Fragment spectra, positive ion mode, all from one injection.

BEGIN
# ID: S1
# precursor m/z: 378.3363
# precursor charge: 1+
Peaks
81.071;0.04 = C6H9+
93.070;0.07 = C7H9+
94.065;0.39 = C6H8N+
95.087;0.04 = C7H11+
96.081;0.13 = C6H10N+
105.069;0.04 = C8H9+
108.081;0.08 = C7H10N+
120.081;0.06 = C8H10N+
121.088;0.07
122.096;0.11 = C8H12N+
134.097;0.11 = C9H12N+
135.102;0.04
136.076;0.06 = C8H10NO+
136.113;0.05 = C9H14N+
137.084;0.14 = C8H11NO+•
138.091;0.11 = C8H12NO+
140.071;0.52 = C7H10NO2+
141.074;0.04
150.091;0.10 = C9H12NO+
304.300;0.09 = C21H38N+ loss of C3H6O2
330.315;0.05 = C23H40N+ loss of CH4O2
332.331;0.32 = C23H42N+ loss of CH2O2
333.336;0.08
360.328;0.14 = C24H42NO+ loss of H2O
376.321;0.39
378.337;1.00 = precursor
END
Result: C24H44NO2+; most likely C24H43NO2 as [M+H]+. No structure assigned. Elutes at 977 s.

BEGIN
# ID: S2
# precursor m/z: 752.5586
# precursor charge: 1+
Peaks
67.054;0.05 = C5H7+
79.054;0.11 = C6H7+
81.070;0.11 = C6H9+
86.096;0.05 = C5H12N+
91.054;0.18 = C7H7+
93.070;0.18 = C7H9+
95.085;0.23 = C7H11+
97.065;0.08 = C6H9O+
105.070;0.17 = C8H9+
107.086;0.12 = C8H11+
109.101;0.09 = C8H13+
117.069;0.06 = C9H9+
119.085;0.17 = C9H11+
121.101;0.13 = C9H13+
129.055;0.10 = C6H9O3+
131.086;0.07 = C10H11+
133.101;0.12 = C10H13+
135.117;0.08 = C10H15+
145.101;0.06 = C11H13+
147.116;0.05 = C11H15+
168.078;0.43 = C5H15NO3P+
171.117;0.05 = C13H15+
184.073;1.00
203.180;0.14 = C15H23+
294.316;0.18 = C20H40N+
307.299;0.14 = C21H39O+
330.278;0.06
344.352;0.10 = C21H46NO2+
361.273;0.86 = C23H37O3+
362.277;0.20
392.292;0.45 = C20H43NO4P+
393.293;0.09
484.281;0.11 = C25H43NO6P+
611.538;0.20
612.539;0.09
752.557;0.90 = precursor
END
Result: Ion formula C43H79NO7P+; adduct and structure open. Likely class: Glycerophospholipids. Elutes at 1013 s.

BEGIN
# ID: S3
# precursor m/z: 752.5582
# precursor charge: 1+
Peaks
67.054;0.05 = C5H7+
79.054;0.09 = C6H7+
81.070;0.12 = C6H9+
83.086;0.04 = C6H11+
86.096;0.04 = C5H12N+
91.054;0.10 = C7H7+
93.070;0.14 = C7H9+
95.086;0.17 = C7H11+
97.065;0.09 = C6H9O+
105.070;0.11 = C8H9+
107.086;0.08 = C8H11+
109.101;0.05 = C8H13+
118.087;0.06
119.086;0.14 = C9H11+
121.101;0.12 = C9H13+
129.055;0.14 = C6H9O3+
131.087;0.04
133.102;0.09 = C10H13+
135.117;0.08 = C10H15+
147.117;0.06 = C11H15+
168.079;0.33 = C5H15NO3P+
184.074;1.00
185.077;0.05
203.179;0.11 = C15H23+
269.225;0.04
294.316;0.14 = C20H40N+
307.299;0.09 = C21H39O+
359.257;0.04
361.274;0.62 = C23H37O3+
362.277;0.14
392.292;0.37 = C20H43NO4P+
393.294;0.06
484.281;0.07 = C25H43NO6P+
611.539;0.14 = C41H71O3+ loss of C2H8NO4P
612.544;0.05
752.557;0.63 = precursor
END
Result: Ion formula C43H79NO7P+; adduct and structure open. Likely class: Glycerophospholipids. Elutes at 985 s.

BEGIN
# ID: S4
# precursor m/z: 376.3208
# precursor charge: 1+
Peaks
79.055;0.02 = C6H7+
81.070;0.02 = C6H9+
91.054;0.03 = C7H7+
93.070;0.06 = C7H9+
94.066;0.08 = C6H8N+
95.086;0.02 = C7H11+
96.081;0.02 = C6H10N+
106.066;0.03 = C7H8N+
108.081;0.07 = C7H10N+
120.081;0.08 = C8H10N+
121.089;0.05 = C8H11N+•
122.097;0.14 = C8H12N+
134.097;0.19 = C9H12N+
135.101;0.04
140.072;0.02 = C7H10NO2+
148.113;0.02 = C10H14N+
162.092;0.04 = C10H12NO+
166.087;0.04 = C9H12NO2+
179.144;0.02
304.300;0.19 = C21H38N+ loss of C3H4O2
305.304;0.05
330.316;0.11 = C23H40N+ loss of CH2O2
331.319;0.03
332.331;0.20 = C23H42N+ loss of CO2
333.336;0.05
376.320;1.00 = precursor
END
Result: Ion formula C24H42NO2+; adduct and structure open. Elutes at 961 s.

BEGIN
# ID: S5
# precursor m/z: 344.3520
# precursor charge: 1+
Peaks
71.086;0.01 = C5H11+
74.060;0.25 = C3H8NO+
85.101;0.02 = C6H13+
92.071;0.01 = C3H10NO2+
326.342;0.01
344.352;1.00 = precursor
END
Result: C21H46NO2+; most likely C21H45NO2 as [M+H]+. No structure assigned. Elutes at 1019 s.
Candidates for C21H45NO2 [M+H]+, with the chance of each: 1-amino-3-octadecoxypropan-2-ol, CCCCCCCCCCCCCCCCCCOCC(O)CN (11%); 2-amino-3-octadecoxypropan-1-ol, CCCCCCCCCCCCCCCCCCOCC(N)CO (4%); not listed (85%)

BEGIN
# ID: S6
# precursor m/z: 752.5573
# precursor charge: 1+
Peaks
79.054;0.11 = C6H7+
81.070;0.11 = C6H9+
83.086;0.04
86.097;0.05 = C5H12N+
91.054;0.09 = C7H7+
93.070;0.10 = C7H9+
95.086;0.12 = C7H11+
97.065;0.06 = C6H9O+
105.070;0.07 = C8H9+
107.086;0.09 = C8H11+
109.102;0.07 = C8H13+
117.071;0.04
118.085;0.04
119.086;0.13 = C9H11+
121.101;0.10 = C9H13+
129.056;0.07 = C6H9O3+
131.086;0.06 = C10H11+
133.101;0.09 = C10H13+
135.117;0.05 = C10H15+
147.116;0.04 = C11H15+
157.101;0.04
168.079;0.28 = C5H15NO3P+
184.073;1.00
185.078;0.04
203.180;0.08 = C15H23+
269.226;0.04
294.316;0.13 = C20H40N+
307.300;0.07 = C21H39O+
361.274;0.55 = C23H37O3+
362.278;0.14
392.292;0.32 = C20H43NO4P+
393.297;0.08
484.282;0.06 = C25H43NO6P+
611.540;0.13 = C41H71O3+ loss of C2H8NO4P
612.542;0.05
752.558;0.54 = precursor
END
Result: Ion formula C43H79NO7P+; adduct and structure open. Likely class: Glycerophospholipids. Elutes at 969 s.

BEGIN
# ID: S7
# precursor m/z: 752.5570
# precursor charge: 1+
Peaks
79.054;0.10 = C6H7+
81.070;0.10 = C6H9+
83.085;0.04 = C6H11+
86.096;0.04 = C5H12N+
91.055;0.12 = C7H7+
93.070;0.14 = C7H9+
95.086;0.15 = C7H11+
97.065;0.06 = C6H9O+
97.101;0.05 = C7H13+
105.070;0.09 = C8H9+
107.085;0.09 = C8H11+
109.101;0.07 = C8H13+
118.087;0.10 = C5H12NO2+
119.085;0.15 = C9H11+
121.101;0.09 = C9H13+
129.055;0.08 = C6H9O3+
133.101;0.10 = C10H13+
135.117;0.08 = C10H15+
143.085;0.04 = C11H11+
145.101;0.04 = C11H13+
157.101;0.04 = C12H13+
168.078;0.35 = C5H15NO3P+
184.073;1.00
185.076;0.05
203.179;0.12 = C15H23+
294.314;0.14
307.300;0.10 = C21H39O+
359.258;0.04 = C23H35O3+
361.273;0.55 = C23H37O3+
362.278;0.13
392.291;0.36
393.294;0.07
484.282;0.07 = C25H43NO6P+
611.537;0.15
612.541;0.05
752.557;0.64 = precursor
END
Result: Ion formula C43H79NO7P+; adduct and structure open. Likely class: Glycerophospholipids. Elutes at 986 s.

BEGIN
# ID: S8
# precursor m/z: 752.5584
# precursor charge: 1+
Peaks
79.054;0.09 = C6H7+
81.071;0.10 = C6H9+
83.086;0.05 = C6H11+
86.096;0.04
91.055;0.11 = C7H7+
93.070;0.09 = C7H9+
95.086;0.15 = C7H11+
97.066;0.08 = C6H9O+
97.101;0.04 = C7H13+
105.070;0.08 = C8H9+
107.086;0.09 = C8H11+
109.102;0.06 = C8H13+
118.086;0.05 = C5H12NO2+
119.085;0.14 = C9H11+
121.102;0.11 = C9H13+
129.055;0.10 = C6H9O3+
131.085;0.06 = C10H11+
133.101;0.11 = C10H13+
135.117;0.06 = C10H15+
147.118;0.05 = C11H15+
168.079;0.31 = C5H15NO3P+
184.074;1.00
185.077;0.04
203.179;0.09 = C15H23+
269.225;0.05
294.316;0.13 = C20H40N+
307.300;0.09 = C21H39O+
330.281;0.04 = C22H36NO+
361.274;0.63 = C23H37O3+
362.277;0.11
392.293;0.41 = C20H43NO4P+
393.296;0.08
484.285;0.09 = C25H43NO6P+
611.539;0.13 = C41H71O3+ loss of C2H8NO4P
612.542;0.07
752.557;0.66 = precursor
END
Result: Ion formula C43H79NO7P+; adduct and structure open. Likely class: Glycerophospholipids. Elutes at 984 s.

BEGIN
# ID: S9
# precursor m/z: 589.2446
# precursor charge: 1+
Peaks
485.234;0.13 = C25H26FN10+ loss of C3H4O4
486.238;0.04
529.225;0.15
530.230;0.11
531.229;0.04
587.226;0.14
589.242;1.00 = precursor
END
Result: Ion C28H30FN10O4+; neutral C28H29FN10O4, RDBE 19; structure open. Elutes at 1009 s.

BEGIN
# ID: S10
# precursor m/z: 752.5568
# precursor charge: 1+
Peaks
79.055;0.09 = C6H7+
81.070;0.18 = C6H9+
83.085;0.07 = C6H11+
91.055;0.12 = C7H7+
93.070;0.12 = C7H9+
95.086;0.14 = C7H11+
97.065;0.10 = C6H9O+
105.070;0.10 = C8H9+
107.085;0.11 = C8H11+
109.101;0.08 = C8H13+
117.070;0.05 = C9H9+
118.086;0.04 = C5H12NO2+
119.086;0.15 = C9H11+
121.101;0.14 = C9H13+
123.118;0.05 = C9H15+
129.055;0.10 = C6H9O3+
131.086;0.08 = C10H11+
133.102;0.10 = C10H13+
135.117;0.07 = C10H15+
147.117;0.06 = C11H15+
157.102;0.04 = C12H13+
168.079;0.40 = C5H15NO3P+
184.074;1.00
185.077;0.07
203.180;0.11 = C15H23+
269.228;0.05 = C20H29+
294.316;0.15 = C20H40N+
307.299;0.09 = C21H39O+
361.274;0.70 = C23H37O3+
362.277;0.19
392.292;0.41 = C20H43NO4P+
393.297;0.08
484.282;0.07 = C25H43NO6P+
611.540;0.16 = C41H71O3+ loss of C2H8NO4P
612.547;0.05 = C37H75NO3P+ loss of C6H4O4
752.556;0.72 = precursor
END
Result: Ion formula C43H79NO7P+; adduct and structure open. Likely class: Glycerophospholipids. Elutes at 1000 s.

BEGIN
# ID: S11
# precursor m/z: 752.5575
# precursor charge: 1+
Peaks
79.054;0.08 = C6H7+
81.070;0.12 = C6H9+
86.097;0.05 = C5H12N+
91.054;0.12 = C7H7+
93.070;0.10 = C7H9+
95.086;0.13 = C7H11+
97.065;0.10 = C6H9O+
97.101;0.04
105.070;0.10 = C8H9+
107.085;0.11 = C8H11+
109.102;0.05 = C8H13+
117.070;0.06 = C9H9+
119.086;0.13 = C9H11+
121.101;0.09 = C9H13+
129.055;0.07 = C6H9O3+
131.085;0.04 = C10H11+
133.101;0.07 = C10H13+
135.118;0.06 = C10H15+
145.102;0.04 = C11H13+
147.117;0.04 = C11H15+
157.101;0.03
168.079;0.32 = C5H15NO3P+
171.116;0.04
184.074;1.00
203.181;0.08 = C15H23+
294.316;0.11 = C20H40N+
307.299;0.09 = C21H39O+
361.273;0.60 = C23H37O3+
362.276;0.13
392.292;0.35 = C20H43NO4P+
393.294;0.07
484.282;0.07 = C25H43NO6P+
611.538;0.14 = C41H71O3+ loss of C2H8NO4P
612.542;0.05
752.557;0.65 = precursor
END
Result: Ion formula C43H79NO7P+; adduct and structure open. Likely class: Glycerophospholipids. Elutes at 968 s.

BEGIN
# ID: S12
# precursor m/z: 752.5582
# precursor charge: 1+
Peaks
79.055;0.06 = C6H7+
81.070;0.13 = C6H9+
86.097;0.04 = C5H12N+
91.054;0.09 = C7H7+
93.070;0.12 = C7H9+
95.086;0.13 = C7H11+
97.065;0.09 = C6H9O+
105.070;0.11 = C8H9+
107.086;0.10 = C8H11+
109.102;0.06
118.086;0.07 = C5H12NO2+
119.086;0.15 = C9H11+
121.101;0.12 = C9H13+
129.055;0.08 = C6H9O3+
131.085;0.04 = C10H11+
133.102;0.06
135.117;0.08 = C10H15+
145.102;0.06 = C11H13+
147.118;0.06 = C11H15+
161.133;0.04 = C12H17+
168.079;0.30 = C5H15NO3P+
171.117;0.04 = C13H15+
184.074;1.00
185.077;0.04
203.180;0.10 = C15H23+
294.316;0.15 = C20H40N+
307.300;0.13 = C21H39O+
330.282;0.05
361.274;0.67 = C23H37O3+
362.278;0.13
392.293;0.38 = C20H43NO4P+
393.296;0.09
484.282;0.08 = C25H43NO6P+
611.538;0.16
612.544;0.06
752.558;0.65 = precursor
END
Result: Ion formula C43H79NO7P+; adduct and structure open. Likely class: Glycerophospholipids. Elutes at 999 s.

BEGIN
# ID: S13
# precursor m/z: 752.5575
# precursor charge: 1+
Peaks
67.054;0.04 = C5H7+
79.055;0.10 = C6H7+
81.070;0.13 = C6H9+
83.086;0.06 = C6H11+
91.055;0.11 = C7H7+
93.070;0.14 = C7H9+
95.086;0.15 = C7H11+
97.066;0.09 = C6H9O+
105.071;0.08 = C8H9+
107.086;0.12 = C8H11+
109.102;0.07 = C8H13+
117.070;0.05 = C9H9+
119.086;0.13 = C9H11+
121.101;0.09 = C9H13+
129.055;0.09 = C6H9O3+
131.086;0.10 = C10H11+
133.101;0.14 = C10H13+
135.117;0.09 = C10H15+
145.101;0.04
147.117;0.05 = C11H15+
157.102;0.04 = C12H13+
168.079;0.39 = C5H15NO3P+
171.117;0.06 = C13H15+
184.073;1.00
203.181;0.10 = C15H23+
269.227;0.05 = C20H29+
294.316;0.18 = C20H40N+
307.299;0.10 = C21H39O+
361.274;0.68 = C23H37O3+
362.278;0.14
392.292;0.41 = C20H43NO4P+
393.296;0.07
484.281;0.08
611.539;0.18 = C41H71O3+ loss of C2H8NO4P
612.540;0.09
752.557;0.70 = precursor
END
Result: Ion formula C43H79NO7P+; adduct and structure open. Likely class: Glycerophospholipids. Elutes at 1001 s.

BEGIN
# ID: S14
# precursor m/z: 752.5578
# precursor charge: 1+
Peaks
79.055;0.09 = C6H7+
81.070;0.14 = C6H9+
83.085;0.04 = C6H11+
91.054;0.11 = C7H7+
93.070;0.11 = C7H9+
95.086;0.14 = C7H11+
97.065;0.10 = C6H9O+
97.101;0.04
105.070;0.10 = C8H9+
107.085;0.08 = C8H11+
109.101;0.07 = C8H13+
117.071;0.04
118.087;0.06 = C5H12NO2+
119.086;0.14 = C9H11+
121.102;0.11 = C9H13+
129.055;0.06 = C6H9O3+
131.085;0.04
133.102;0.12 = C10H13+
135.116;0.04
145.102;0.05 = C11H13+
147.117;0.04
168.079;0.31 = C5H15NO3P+
171.117;0.04
184.074;1.00
185.076;0.05
203.179;0.09 = C15H23+
294.316;0.13 = C20H40N+
307.299;0.09 = C21H39O+
361.274;0.60 = C23H37O3+
362.277;0.15
392.292;0.31 = C20H43NO4P+
393.297;0.07
484.282;0.06 = C25H43NO6P+
611.537;0.13
612.540;0.05
752.557;0.60 = precursor
END
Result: Ion formula C43H79NO7P+; adduct and structure open. Likely class: Glycerophospholipids. Elutes at 971 s.

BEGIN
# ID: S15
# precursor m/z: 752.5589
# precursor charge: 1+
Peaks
79.054;0.09 = C6H7+
81.070;0.15 = C6H9+
91.054;0.14 = C7H7+
93.070;0.16 = C7H9+
95.086;0.20 = C7H11+
97.065;0.13 = C6H9O+
105.070;0.11 = C8H9+
107.085;0.09 = C8H11+
109.101;0.09 = C8H13+
117.070;0.06 = C9H9+
119.086;0.15 = C9H11+
121.101;0.12 = C9H13+
123.117;0.05 = C9H15+
129.054;0.11 = C6H9O3+
131.085;0.08 = C10H11+
133.101;0.11 = C10H13+
135.117;0.07 = C10H15+
145.101;0.06 = C11H13+
147.117;0.06 = C11H15+
157.100;0.05
168.079;0.45 = C5H15NO3P+
184.073;0.99
203.179;0.14 = C15H23+
269.226;0.05 = C20H29+
294.315;0.19 = C20H40N+
307.299;0.13
330.279;0.06 = C22H36NO+
344.353;0.07 = C21H46NO2+
361.273;0.99 = C23H37O3+
362.277;0.21
392.292;0.54 = C20H43NO4P+
393.296;0.09
484.282;0.13 = C25H43NO6P+
611.537;0.21
612.541;0.07
752.557;1.00 = precursor
END
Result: Ion formula C43H79NO7P+; adduct and structure open. Likely class: Glycerophospholipids. Elutes at 1014 s.

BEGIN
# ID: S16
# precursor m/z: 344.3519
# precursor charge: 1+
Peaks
74.060;0.24 = C3H8NO+
85.102;0.01 = C6H13+
92.072;0.01 = C3H10NO2+
326.343;0.01 = C21H44NO+ loss of H2O
344.352;1.00 = precursor
END
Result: C21H46NO2+; most likely C21H45NO2 as [M+H]+. No structure assigned. Elutes at 1007 s.
Candidates for C21H45NO2 [M+H]+, with the chance of each: 1-amino-3-octadecoxypropan-2-ol, CCCCCCCCCCCCCCCCCCOCC(O)CN (11%); 2-amino-3-octadecoxypropan-1-ol, CCCCCCCCCCCCCCCCCCOCC(N)CO (4%); not listed (85%)

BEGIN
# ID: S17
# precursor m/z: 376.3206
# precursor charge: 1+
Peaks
93.070;0.09 = C7H9+
94.065;0.17 = C6H8N+
96.081;0.04 = C6H10N+
106.065;0.04 = C7H8N+
108.081;0.07 = C7H10N+
120.081;0.08 = C8H10N+
121.088;0.05
122.097;0.13 = C8H12N+
134.097;0.17 = C9H12N+
137.084;0.04 = C8H11NO+•
140.071;0.15 = C7H10NO2+
166.084;0.04
304.300;0.19 = C21H38N+ loss of C3H4O2
330.316;0.11 = C23H40N+ loss of CH2O2
332.333;0.25 = C23H42N+ loss of CO2
333.336;0.05
360.327;0.05
376.321;1.00 = precursor
END
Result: Ion formula C24H42NO2+; adduct and structure open. Elutes at 973 s.

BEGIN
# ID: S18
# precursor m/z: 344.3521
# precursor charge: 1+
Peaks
71.086;0.01
74.060;0.30 = C3H8NO+
85.102;0.01 = C6H13+
344.353;1.00 = precursor
END
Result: C21H46NO2+; most likely C21H45NO2 as [M+H]+. No structure assigned. Elutes at 1006 s.
Candidates for C21H45NO2 [M+H]+, with the chance of each: 1-amino-3-octadecoxypropan-2-ol, CCCCCCCCCCCCCCCCCCOCC(O)CN (11%); 2-amino-3-octadecoxypropan-1-ol, CCCCCCCCCCCCCCCCCCOCC(N)CO (4%); not listed (85%)

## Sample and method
Organism or sample type: Orbicella faveolata
MS platform: impact II
Study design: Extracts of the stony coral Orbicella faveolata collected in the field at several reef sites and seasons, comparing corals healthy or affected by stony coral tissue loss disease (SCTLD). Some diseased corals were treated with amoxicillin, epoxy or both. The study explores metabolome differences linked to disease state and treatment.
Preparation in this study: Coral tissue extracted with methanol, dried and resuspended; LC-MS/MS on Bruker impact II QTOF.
This injection: health: SCTLD present; treatment: amoxicillin; material: coral tissue extract; time: Winter; setting: Sand
Dataset: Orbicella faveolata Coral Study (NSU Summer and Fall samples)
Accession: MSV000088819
